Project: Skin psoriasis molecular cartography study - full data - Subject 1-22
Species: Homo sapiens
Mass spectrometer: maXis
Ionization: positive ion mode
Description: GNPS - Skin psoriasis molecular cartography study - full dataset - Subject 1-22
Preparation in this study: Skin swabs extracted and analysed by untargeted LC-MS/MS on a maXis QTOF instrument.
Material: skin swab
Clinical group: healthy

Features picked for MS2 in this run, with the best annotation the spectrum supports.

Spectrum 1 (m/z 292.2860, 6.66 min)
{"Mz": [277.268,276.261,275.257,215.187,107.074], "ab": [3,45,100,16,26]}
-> Ion C16H38NO3+, likely [M+NH4]+ of C16H34O3; structure open. (p = 0.95).
Ranked candidates for C16H34O3 [M+NH4]+: 2-(2-dodecoxyethoxy)ethanol, CCCCCCCCCCCCOCCOCCO, p=46% | 2-[2-(10-methylundecoxy)ethoxy]ethanol, CC(C)CCCCCCCCCOCCOCCO, p=3% | other, p=51%
Fragment ions: 275.257 = C16H35O3+

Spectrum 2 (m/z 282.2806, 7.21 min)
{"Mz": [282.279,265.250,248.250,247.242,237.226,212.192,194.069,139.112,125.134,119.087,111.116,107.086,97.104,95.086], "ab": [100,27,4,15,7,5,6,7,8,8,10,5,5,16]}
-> The ion is C18H36NO+. (p = 0.96).
Fragment ions: 282.279 = C18H36NO+ (precursor) | 265.250 = C18H33O+ | 247.242 = C18H31+ | 139.112 = C9H15O+ | 111.116 = C8H15+ | 107.086 = C8H11+ | 95.086 = C7H11+

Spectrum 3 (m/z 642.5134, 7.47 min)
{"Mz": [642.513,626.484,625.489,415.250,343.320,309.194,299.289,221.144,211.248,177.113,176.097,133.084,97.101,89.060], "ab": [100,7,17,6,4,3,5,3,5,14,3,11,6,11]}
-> The ion is C33H72NO10+. (p = 0.97).
Fragment ions: 642.513 = C33H72NO10+ (precursor) | 626.484 = C32H68NO10+ | 625.489 = C33H69O10+ | 343.320 = C21H43O3+ | 309.194 = C17H27NO4+• | 177.113 = C8H17O4+ | 97.101 = C7H13+ | 89.060 = C4H9O2+

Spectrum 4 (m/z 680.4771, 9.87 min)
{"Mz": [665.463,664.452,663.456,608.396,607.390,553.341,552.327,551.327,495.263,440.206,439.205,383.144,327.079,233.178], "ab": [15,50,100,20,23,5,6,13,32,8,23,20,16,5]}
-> The ion is C42H67NO4P+. (p = 0.94).
Fragment ions: 664.452 = C41H63NO4P+ | 663.456 = C42H64O4P+ | 608.396 = C38H57O4P+• | 607.390 = C38H56O4P+ | 553.341 = C34H50O4P+ | 552.327 = C33H47NO4P+ | 551.327 = C34H48O4P+ | 495.263 = C30H40O4P+ | 439.205 = C26H32O4P+
